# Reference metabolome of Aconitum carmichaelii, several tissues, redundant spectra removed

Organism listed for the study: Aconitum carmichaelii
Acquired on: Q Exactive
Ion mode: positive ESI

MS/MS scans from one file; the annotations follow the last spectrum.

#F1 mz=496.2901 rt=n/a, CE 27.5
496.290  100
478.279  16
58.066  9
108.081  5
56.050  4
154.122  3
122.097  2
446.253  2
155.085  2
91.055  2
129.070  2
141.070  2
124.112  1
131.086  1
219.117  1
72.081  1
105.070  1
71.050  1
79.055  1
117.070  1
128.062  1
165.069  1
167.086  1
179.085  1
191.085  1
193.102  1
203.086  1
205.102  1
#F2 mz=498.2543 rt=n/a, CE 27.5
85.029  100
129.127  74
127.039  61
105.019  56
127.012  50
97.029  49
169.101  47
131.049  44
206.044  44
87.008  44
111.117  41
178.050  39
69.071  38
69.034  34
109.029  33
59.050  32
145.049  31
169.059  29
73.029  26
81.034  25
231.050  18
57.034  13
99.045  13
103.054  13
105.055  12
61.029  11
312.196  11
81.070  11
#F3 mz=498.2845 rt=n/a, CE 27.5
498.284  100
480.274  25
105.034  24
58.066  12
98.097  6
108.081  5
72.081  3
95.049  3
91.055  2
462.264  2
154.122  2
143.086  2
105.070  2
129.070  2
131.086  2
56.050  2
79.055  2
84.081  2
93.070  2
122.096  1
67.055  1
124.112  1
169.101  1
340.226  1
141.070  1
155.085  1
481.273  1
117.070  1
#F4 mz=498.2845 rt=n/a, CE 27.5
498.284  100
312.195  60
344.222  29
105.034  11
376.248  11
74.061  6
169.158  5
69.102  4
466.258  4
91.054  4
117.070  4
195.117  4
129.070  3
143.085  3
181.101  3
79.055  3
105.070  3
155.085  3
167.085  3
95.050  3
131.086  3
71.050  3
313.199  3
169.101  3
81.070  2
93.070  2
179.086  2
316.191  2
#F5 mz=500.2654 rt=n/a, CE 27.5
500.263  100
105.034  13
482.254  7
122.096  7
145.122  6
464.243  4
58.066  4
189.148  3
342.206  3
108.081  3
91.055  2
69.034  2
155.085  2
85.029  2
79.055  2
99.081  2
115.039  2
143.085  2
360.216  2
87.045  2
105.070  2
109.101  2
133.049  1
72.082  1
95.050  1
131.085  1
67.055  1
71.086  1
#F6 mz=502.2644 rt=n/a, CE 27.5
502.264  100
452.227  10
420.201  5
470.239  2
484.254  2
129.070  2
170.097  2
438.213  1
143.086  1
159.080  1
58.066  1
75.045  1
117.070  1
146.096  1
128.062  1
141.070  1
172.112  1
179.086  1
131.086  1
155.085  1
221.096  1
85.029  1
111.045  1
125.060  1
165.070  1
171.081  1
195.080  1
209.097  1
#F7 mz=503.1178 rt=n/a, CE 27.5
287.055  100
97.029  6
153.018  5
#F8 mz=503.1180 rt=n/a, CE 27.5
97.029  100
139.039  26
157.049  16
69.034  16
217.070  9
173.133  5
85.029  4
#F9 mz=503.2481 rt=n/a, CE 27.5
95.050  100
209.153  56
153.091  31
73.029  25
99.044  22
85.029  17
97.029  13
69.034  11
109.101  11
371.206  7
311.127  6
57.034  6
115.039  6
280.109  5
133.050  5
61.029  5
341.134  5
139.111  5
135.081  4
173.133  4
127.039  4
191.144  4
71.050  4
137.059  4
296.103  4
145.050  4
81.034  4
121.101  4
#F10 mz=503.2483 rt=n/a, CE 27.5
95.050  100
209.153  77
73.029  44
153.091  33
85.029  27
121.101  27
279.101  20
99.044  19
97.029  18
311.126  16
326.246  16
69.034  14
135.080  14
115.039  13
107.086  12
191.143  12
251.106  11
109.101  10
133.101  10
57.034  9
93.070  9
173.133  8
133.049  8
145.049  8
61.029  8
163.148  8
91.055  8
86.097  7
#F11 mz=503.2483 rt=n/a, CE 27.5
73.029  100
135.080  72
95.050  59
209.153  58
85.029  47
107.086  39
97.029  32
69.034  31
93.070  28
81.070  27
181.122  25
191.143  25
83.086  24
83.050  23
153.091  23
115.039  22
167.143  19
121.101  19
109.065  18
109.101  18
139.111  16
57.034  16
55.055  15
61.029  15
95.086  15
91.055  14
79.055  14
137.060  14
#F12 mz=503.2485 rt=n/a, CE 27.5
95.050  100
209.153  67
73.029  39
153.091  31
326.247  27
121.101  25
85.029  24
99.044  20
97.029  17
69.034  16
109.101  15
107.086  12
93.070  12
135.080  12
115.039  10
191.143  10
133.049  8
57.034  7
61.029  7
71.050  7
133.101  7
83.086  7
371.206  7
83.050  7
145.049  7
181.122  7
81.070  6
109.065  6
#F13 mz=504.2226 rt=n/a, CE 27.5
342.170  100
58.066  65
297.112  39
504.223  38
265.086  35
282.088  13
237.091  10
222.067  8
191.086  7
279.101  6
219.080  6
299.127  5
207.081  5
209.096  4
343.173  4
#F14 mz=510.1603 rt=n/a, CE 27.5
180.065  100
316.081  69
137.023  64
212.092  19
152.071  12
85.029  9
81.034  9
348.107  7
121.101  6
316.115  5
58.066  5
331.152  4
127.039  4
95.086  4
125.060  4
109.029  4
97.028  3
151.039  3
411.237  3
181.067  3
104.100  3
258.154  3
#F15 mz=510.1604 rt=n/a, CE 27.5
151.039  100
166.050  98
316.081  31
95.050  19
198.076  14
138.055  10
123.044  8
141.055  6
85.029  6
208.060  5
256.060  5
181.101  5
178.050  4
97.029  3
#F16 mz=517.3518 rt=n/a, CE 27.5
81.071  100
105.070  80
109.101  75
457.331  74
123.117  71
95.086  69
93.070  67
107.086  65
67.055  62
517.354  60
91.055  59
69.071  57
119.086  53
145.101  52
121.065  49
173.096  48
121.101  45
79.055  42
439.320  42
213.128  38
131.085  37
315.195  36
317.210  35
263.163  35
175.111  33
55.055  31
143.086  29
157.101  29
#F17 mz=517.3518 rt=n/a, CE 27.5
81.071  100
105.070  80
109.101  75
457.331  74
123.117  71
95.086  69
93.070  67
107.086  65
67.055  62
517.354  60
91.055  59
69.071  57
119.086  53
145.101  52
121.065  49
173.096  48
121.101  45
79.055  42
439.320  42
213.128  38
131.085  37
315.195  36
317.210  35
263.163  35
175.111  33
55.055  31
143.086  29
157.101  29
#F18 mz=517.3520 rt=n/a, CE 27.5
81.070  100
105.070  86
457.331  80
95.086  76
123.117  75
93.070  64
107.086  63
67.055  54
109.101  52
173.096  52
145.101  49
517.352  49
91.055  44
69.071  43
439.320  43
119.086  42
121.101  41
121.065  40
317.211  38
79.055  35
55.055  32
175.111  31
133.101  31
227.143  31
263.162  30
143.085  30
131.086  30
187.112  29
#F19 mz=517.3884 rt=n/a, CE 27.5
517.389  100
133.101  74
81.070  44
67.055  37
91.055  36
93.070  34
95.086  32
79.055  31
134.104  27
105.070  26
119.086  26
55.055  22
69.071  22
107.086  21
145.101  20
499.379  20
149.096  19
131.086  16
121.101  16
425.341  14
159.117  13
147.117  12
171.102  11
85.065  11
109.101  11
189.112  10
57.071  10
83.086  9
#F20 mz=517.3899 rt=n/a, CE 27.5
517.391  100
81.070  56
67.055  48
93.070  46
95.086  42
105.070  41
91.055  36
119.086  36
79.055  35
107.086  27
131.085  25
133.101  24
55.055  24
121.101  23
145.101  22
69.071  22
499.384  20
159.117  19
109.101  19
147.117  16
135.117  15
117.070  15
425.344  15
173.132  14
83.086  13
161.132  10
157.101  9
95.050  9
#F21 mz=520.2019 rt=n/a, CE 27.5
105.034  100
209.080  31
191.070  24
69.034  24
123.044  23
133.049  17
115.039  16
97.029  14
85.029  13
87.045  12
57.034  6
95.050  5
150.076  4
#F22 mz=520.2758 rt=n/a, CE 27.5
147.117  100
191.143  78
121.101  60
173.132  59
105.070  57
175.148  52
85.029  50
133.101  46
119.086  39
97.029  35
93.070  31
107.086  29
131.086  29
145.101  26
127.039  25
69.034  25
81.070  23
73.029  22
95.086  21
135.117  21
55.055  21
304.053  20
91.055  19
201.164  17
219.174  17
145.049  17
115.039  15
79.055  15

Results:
F1 (496.2901): Likely formula C26H41NO8 ([M+H]+, ion C26H42NO8+). Confidence 1.00.
Peak assignments: 56.050 C3H6N+; 58.066 C3H8N+; 71.050 C4H7O+; 72.081 C4H10N+; 79.055 C6H7+; 91.055 C7H7+; 105.070 C8H9+; 108.081 C7H10N+; 117.070 C9H9+; 122.097 C8H12N+; 124.112 C8H14N+; 129.070 C10H9+; 131.086 C10H11+; 141.070 C11H9+; 154.122 C9H16NO+; 155.085 C12H11+; 167.086 C13H11+; 191.085 C15H11+; 193.102 C15H13+; 203.086 C16H11+; 205.102 C16H13+; 219.117 C17H15+; 446.253 C25H36NO6+ (CH6O2 lost); 478.279 C26H40NO7+ (H2O lost); 496.290 C26H42NO8+ (precursor)
F2 (498.2543): The ion is C21H40NO12+. Confidence 0.99.
Peak assignments: 57.034 C3H5O+; 59.050 C3H7O+; 61.029 C2H5O2+; 69.034 C4H5O+; 69.071 C5H9+; 73.029 C3H5O2+; 81.034 C5H5O+; 81.070 C6H9+; 85.029 C4H5O2+; 87.008 C3H3O3+; 97.029 C5H5O2+; 99.045 C5H7O2+; 103.054 C8H7+; 105.019 C3H5O4+; 105.055 C4H9O3+; 109.029 C6H5O2+; 111.117 C8H15+; 127.039 C6H7O3+; 129.127 C8H17O+; 131.049 C9H7O+; 145.049 C6H9O4+; 169.101 C13H13+; 178.050 C9H8NO3+; 206.044 C10H8NO4+; 231.050 C9H11O7+
F3 (498.2845): Likely formula C29H39NO6 ([M+H]+, ion C29H40NO6+). Confidence 0.98.
Peak assignments: 56.050 C3H6N+; 58.066 C3H8N+; 67.055 C5H7+; 72.081 C4H10N+; 79.055 C6H7+; 84.081 C5H10N+; 91.055 C7H7+; 93.070 C7H9+; 95.049 C6H7O+; 98.097 C6H12N+; 105.034 C7H5O+; 105.070 C8H9+; 108.081 C7H10N+; 117.070 C9H9+; 122.096 C8H12N+; 124.112 C8H14N+; 129.070 C10H9+; 131.086 C10H11+; 141.070 C11H9+; 143.086 C11H11+; 154.122 C9H16NO+; 155.085 C12H11+; 169.101 C13H13+; 462.264 C29H36NO4+ (2 H2O lost); 480.274 C29H38NO5+ (H2O lost); 498.284 C29H40NO6+ (precursor)
F4 (498.2845): Likely formula C29H39NO6 ([M+H]+, ion C29H40NO6+).
Structure candidates for C29H39NO6 [M+H]+, most likely first: CCN1CC2CCC(OC)C34C2CC(C13)C1(O)CC(OC)C2(O)CC4C1C2OC(=O)c1ccccc1: 0.19; CCN1CC2CCC(OC)C34C2CC(C13)C1(O)CC(OC)C2CC4C1(O)C2OC(=O)c1ccccc1: 0.05; none of these: 0.76
Peak assignments: 71.050 C4H7O+; 74.061 C3H8NO+; 79.055 C6H7+; 91.054 C7H7+; 95.050 C6H7O+; 105.034 C7H5O+; 105.070 C8H9+; 117.070 C9H9+; 129.070 C10H9+; 131.086 C10H11+; 143.085 C11H11+; 155.085 C12H11+; 167.085 C13H11+; 169.101 C13H13+; 169.158 C11H21O+; 181.101 C14H13+; 195.117 C15H15+; 312.195 C20H26NO2+ (C9H14O4 lost); 344.222 C21H30NO3+ (C8H10O3 lost); 376.248 C22H34NO4+ (C7H6O2 lost); 466.258 C28H36NO5+ (CH4O lost); 498.284 C29H40NO6+ (precursor)
F5 (500.2654): Likely formula C28H37NO7 ([M+H]+, ion C28H38NO7+).
Peak assignments: 58.066 C3H8N+; 67.055 C5H7+; 69.034 C4H5O+; 71.086 C5H11+; 72.082 C4H10N+; 79.055 C6H7+; 85.029 C4H5O2+; 87.045 C4H7O2+; 91.055 C7H7+; 95.050 C6H7O+; 99.081 C6H11O+; 105.034 C7H5O+; 105.070 C8H9+; 108.081 C7H10N+; 109.101 C8H13+; 115.039 C5H7O3+; 122.096 C8H12N+; 131.085 C10H11+; 133.049 C5H9O4+; 143.085 C11H11+; 145.122 C8H17O2+; 155.085 C12H11+; 189.148 C10H21O3+; 342.206 C21H28NO3+ (C7H10O4 lost); 360.216 C21H30NO4+ (C7H8O3 lost); 464.243 C28H34NO5+ (2 H2O lost); 482.254 C28H36NO6+ (H2O lost); 500.263 C28H38NO7+ (precursor)
F6 (502.2644): The ion is C24H40NO10+.
Peak assignments: 58.066 C3H8N+; 75.045 C3H7O2+; 85.029 C4H5O2+; 111.045 C6H7O2+; 117.070 C9H9+; 125.060 C7H9O2+; 129.070 C10H9+; 131.086 C10H11+; 141.070 C11H9+; 143.086 C11H11+; 146.096 C10H12N+; 155.085 C12H11+; 159.080 C11H11O+; 165.070 C13H9+; 170.097 C12H12N+; 171.081 C12H11O+; 172.112 C12H14N+; 179.086 C14H11+; 195.080 C14H11O+; 209.097 C15H13O+; 221.096 C16H13O+; 420.201 C22H30NO7+ (C2H10O3 lost); 438.213 C22H32NO8+ (C2H8O2 lost); 452.227 C23H34NO8+ (CH6O2 lost); 470.239 C23H36NO9+ (CH4O lost); 484.254 C24H38NO9+ (H2O lost); 502.264 C24H40NO10+ (precursor)
F7 (503.1178): Likely formula C24H22O12 ([M+H]+, ion C24H23O12+).
Peak assignments: 97.029 C5H5O2+; 153.018 C7H5O4+; 287.055 C15H11O6+
F8 (503.1180): Tentative composition C24H23O12+.
Peak assignments: 69.034 C4H5O+; 85.029 C4H5O2+; 97.029 C5H5O2+; 139.039 C7H7O3+; 157.049 C7H9O4+; 173.133 C13H17+; 217.070 C9H13O6+
F9 (503.2481): The ion is C24H39O11+.
Peak assignments: 57.034 C3H5O+; 61.029 C2H5O2+; 69.034 C4H5O+; 73.029 C3H5O2+; 85.029 C4H5O2+; 95.050 C6H7O+; 97.029 C5H5O2+; 99.044 C5H7O2+; 109.101 C8H13+; 115.039 C5H7O3+; 127.039 C6H7O3+; 133.050 C5H9O4+; 135.081 C9H11O+; 139.111 C9H15O+; 153.091 C9H13O2+; 173.133 C13H17+; 191.144 C13H19O+; 209.153 C13H21O2+; 371.206 C19H31O7+ (C5H8O4 lost)
F10 (503.2483): The ion is C24H39O11+.
Peak assignments: 57.034 C3H5O+; 61.029 C2H5O2+; 69.034 C4H5O+; 73.029 C3H5O2+; 85.029 C4H5O2+; 91.055 C7H7+; 93.070 C7H9+; 95.050 C6H7O+; 97.029 C5H5O2+; 99.044 C5H7O2+; 107.086 C8H11+; 109.101 C8H13+; 115.039 C5H7O3+; 121.101 C9H13+; 133.049 C5H9O4+; 133.101 C10H13+; 135.080 C9H11O+; 145.049 C6H9O4+; 153.091 C9H13O2+; 163.148 C12H19+; 173.133 C13H17+; 191.143 C13H19O+; 209.153 C13H21O2+; 251.106 C17H15O2+
F11 (503.2483): Likely formula C24H38O11 ([M+H]+, ion C24H39O11+).
Structure candidates, most likely first: CC1=C(C=CC(C)OC2OC(COC3OCC(O)C(O)C3O)C(O)C(O)C2O)C(C)(C)CC(=O)C1 as [M+H]+: 0.08; CC(C=CC1(O)C(C)CC(=O)CC1(C)C)OC1OC(COC2OCC(O)C(O)C2O)C(O)C(O)C1O as [M+H-H2O]+: 0.03; CC(=O)C=CC1=C(C)CC(OC2OC(COC3OCC(O)C(O)C3O)C(O)C(O)C2O)CC1(C)C as [M+H]+ (in silico): 0.03; none of these: 0.86
Peak assignments: 55.055 C4H7+; 57.034 C3H5O+; 61.029 C2H5O2+; 69.034 C4H5O+; 73.029 C3H5O2+; 79.055 C6H7+; 81.070 C6H9+; 83.050 C5H7O+; 83.086 C6H11+; 85.029 C4H5O2+; 91.055 C7H7+; 93.070 C7H9+; 95.050 C6H7O+; 95.086 C7H11+; 97.029 C5H5O2+; 107.086 C8H11+; 109.065 C7H9O+; 109.101 C8H13+; 115.039 C5H7O3+; 121.101 C9H13+; 135.080 C9H11O+; 137.060 C8H9O2+; 139.111 C9H15O+; 153.091 C9H13O2+; 167.143 C11H19O+; 181.122 C11H17O2+; 191.143 C13H19O+; 209.153 C13H21O2+
F12 (503.2485): The ion is C24H39O11+. Confidence 1.00.
Peak assignments: 57.034 C3H5O+; 61.029 C2H5O2+; 69.034 C4H5O+; 71.050 C4H7O+; 73.029 C3H5O2+; 81.070 C6H9+; 83.050 C5H7O+; 83.086 C6H11+; 85.029 C4H5O2+; 93.070 C7H9+; 95.050 C6H7O+; 97.029 C5H5O2+; 99.044 C5H7O2+; 107.086 C8H11+; 109.065 C7H9O+; 109.101 C8H13+; 115.039 C5H7O3+; 121.101 C9H13+; 133.049 C5H9O4+; 133.101 C10H13+; 135.080 C9H11O+; 145.049 C6H9O4+; 153.091 C9H13O2+; 181.122 C11H17O2+; 191.143 C13H19O+; 209.153 C13H21O2+; 371.206 C19H31O7+ (C5H8O4 lost)
F13 (504.2226): The ion is C26H34NO9+. Class: Aporphines.
Structure candidates for C26H34NO9 [M]+, most likely first: COc1ccc2c(c1O)-c1c(OC3OC(CO)C(O)C(O)C3O)c(OC)cc3c1C(C2)[N+](C)(C)CC3 (in silico): 0.08; COc1cc2c3c(c1O)-c1c(ccc(OC)c1OC1OC(CO)C(O)C(O)C1O)CC3[N+](C)(C)CC2 (in silico): 0.03; COc1ccc2c(c1O)-c1c(OC)c(OC3OC(CO)C(O)C(O)C3O)cc3c1C(C2)[N+](C)(C)CC3 (in silico): 0.03; none of these: 0.86
Peak assignments: 58.066 C3H8N+; 191.086 C15H11+; 207.081 C15H11O+; 209.096 C15H13O+; 219.080 C16H11O+; 237.091 C16H13O2+; 265.086 C17H13O3+; 279.101 C18H15O3+; 282.088 C17H14O4+•; 297.112 C18H17O4+; 299.127 C18H19O4+; 342.170 C20H24NO4+ (C6H10O5 lost); 504.223 C26H34NO9+ (precursor)
F14 (510.1603): Likely formula C23H27NO12 ([M+H]+, ion C23H28NO12+).
Structure candidates for C23H27NO12 [M+H]+, most likely first: COC(=O)c1cc(OC)c(OC)cc1NC(=O)c1cc(O)ccc1OC1OC(CO)C(O)C(O)C1O (in silico): 0.10; none of these: 0.90
Peak assignments: 58.066 C3H8N+; 81.034 C5H5O+; 85.029 C4H5O2+; 121.101 C9H13+; 127.039 C6H7O3+; 137.023 C7H5O3+; 152.071 C8H10NO2+; 180.065 C9H10NO3+; 212.092 C10H14NO4+; 316.081 C16H14NO6+ (C7H14O6 lost); 348.107 C17H18NO7+ (C6H10O5 lost)
F15 (510.1604): The ion is C23H28NO12+.
Peak assignments: 85.029 C4H5O2+; 95.050 C6H7O+; 123.044 C7H7O2+; 138.055 C7H8NO2+; 141.055 C7H9O3+; 151.039 C8H7O3+; 166.050 C8H8NO3+; 181.101 C14H13+; 198.076 C9H12NO4+; 208.060 C10H10NO4+; 256.060 C14H10NO4+; 316.081 C16H14NO6+ (C7H14O6 lost)
F16 (517.3518): The ion is C31H49O6+. Confidence 1.00.
Peak assignments: 55.055 C4H7+; 67.055 C5H7+; 69.071 C5H9+; 79.055 C6H7+; 81.071 C6H9+; 91.055 C7H7+; 93.070 C7H9+; 95.086 C7H11+; 105.070 C8H9+; 107.086 C8H11+; 109.101 C8H13+; 119.086 C9H11+; 121.065 C8H9O+; 121.101 C9H13+; 123.117 C9H15+; 131.085 C10H11+; 143.086 C11H11+; 145.101 C11H13+; 157.101 C12H13+; 173.096 C12H13O+; 175.111 C12H15O+; 213.128 C15H17O+; 315.195 C20H27O3+; 317.210 C20H29O3+; 439.320 C29H43O3+ (C2H6O3 lost); 457.331 C29H45O4+ (C2H4O2 lost); 517.354 C31H49O6+ (precursor)
F17 (517.3518): The ion is C31H49O6+. Confidence 1.00.
Peak assignments: 55.055 C4H7+; 67.055 C5H7+; 69.071 C5H9+; 79.055 C6H7+; 81.071 C6H9+; 91.055 C7H7+; 93.070 C7H9+; 95.086 C7H11+; 105.070 C8H9+; 107.086 C8H11+; 109.101 C8H13+; 119.086 C9H11+; 121.065 C8H9O+; 121.101 C9H13+; 123.117 C9H15+; 131.085 C10H11+; 143.086 C11H11+; 145.101 C11H13+; 157.101 C12H13+; 173.096 C12H13O+; 175.111 C12H15O+; 213.128 C15H17O+; 315.195 C20H27O3+; 317.210 C20H29O3+; 439.320 C29H43O3+ (C2H6O3 lost); 457.331 C29H45O4+ (C2H4O2 lost); 517.354 C31H49O6+ (precursor)
F18 (517.3520): The ion is C31H49O6+. Confidence 1.00.
Peak assignments: 55.055 C4H7+; 67.055 C5H7+; 69.071 C5H9+; 79.055 C6H7+; 81.070 C6H9+; 91.055 C7H7+; 93.070 C7H9+; 95.086 C7H11+; 105.070 C8H9+; 107.086 C8H11+; 109.101 C8H13+; 119.086 C9H11+; 121.065 C8H9O+; 121.101 C9H13+; 123.117 C9H15+; 131.086 C10H11+; 133.101 C10H13+; 143.085 C11H11+; 145.101 C11H13+; 173.096 C12H13O+; 175.111 C12H15O+; 187.112 C13H15O+; 227.143 C16H19O+; 317.211 C20H29O3+; 439.320 C29H43O3+ (C2H6O3 lost); 457.331 C29H45O4+ (C2H4O2 lost); 517.352 C31H49O6+ (precursor)
F19 (517.3884): The ion is C32H53O5+.
Peak assignments: 55.055 C4H7+; 57.071 C4H9+; 67.055 C5H7+; 69.071 C5H9+; 79.055 C6H7+; 81.070 C6H9+; 83.086 C6H11+; 85.065 C5H9O+; 91.055 C7H7+; 93.070 C7H9+; 95.086 C7H11+; 105.070 C8H9+; 107.086 C8H11+; 109.101 C8H13+; 119.086 C9H11+; 121.101 C9H13+; 131.086 C10H11+; 133.101 C10H13+; 145.101 C11H13+; 147.117 C11H15+; 149.096 C10H13O+; 159.117 C12H15+; 171.102 C9H15O3+; 189.112 C9H17O4+; 425.341 C29H45O2+ (C3H8O3 lost); 499.379 C32H51O4+ (H2O lost); 517.389 C32H53O5+ (precursor)
F20 (517.3899): The ion is C32H53O5+. Confidence 0.98.
Peak assignments: 55.055 C4H7+; 67.055 C5H7+; 69.071 C5H9+; 79.055 C6H7+; 81.070 C6H9+; 83.086 C6H11+; 91.055 C7H7+; 93.070 C7H9+; 95.050 C6H7O+; 95.086 C7H11+; 105.070 C8H9+; 107.086 C8H11+; 109.101 C8H13+; 117.070 C9H9+; 119.086 C9H11+; 121.101 C9H13+; 131.085 C10H11+; 133.101 C10H13+; 135.117 C10H15+; 145.101 C11H13+; 147.117 C11H15+; 157.101 C12H13+; 159.117 C12H15+; 161.132 C12H17+; 173.132 C13H17+; 517.391 C32H53O5+ (precursor)
F21 (520.2019): Likely formula C22H30O13 ([M+NH4]+, ion C22H34NO13+).
Peak assignments: 57.034 C3H5O+; 69.034 C4H5O+; 85.029 C4H5O2+; 87.045 C4H7O2+; 95.050 C6H7O+; 97.029 C5H5O2+; 105.034 C7H5O+; 115.039 C5H7O3+; 123.044 C7H7O2+; 133.049 C5H9O4+; 191.070 C11H11O3+; 209.080 C11H13O4+
F22 (520.2758): The ion is C24H42NO11+.
Peak assignments: 55.055 C4H7+; 69.034 C4H5O+; 73.029 C3H5O2+; 79.055 C6H7+; 81.070 C6H9+; 85.029 C4H5O2+; 91.055 C7H7+; 93.070 C7H9+; 95.086 C7H11+; 97.029 C5H5O2+; 105.070 C8H9+; 107.086 C8H11+; 115.039 C5H7O3+; 119.086 C9H11+; 121.101 C9H13+; 127.039 C6H7O3+; 131.086 C10H11+; 133.101 C10H13+; 135.117 C10H15+; 145.049 C6H9O4+; 145.101 C11H13+; 147.117 C11H15+; 173.132 C13H17+; 175.148 C13H19+; 191.143 C13H19O+; 201.164 C15H21+; 219.174 C15H23O+
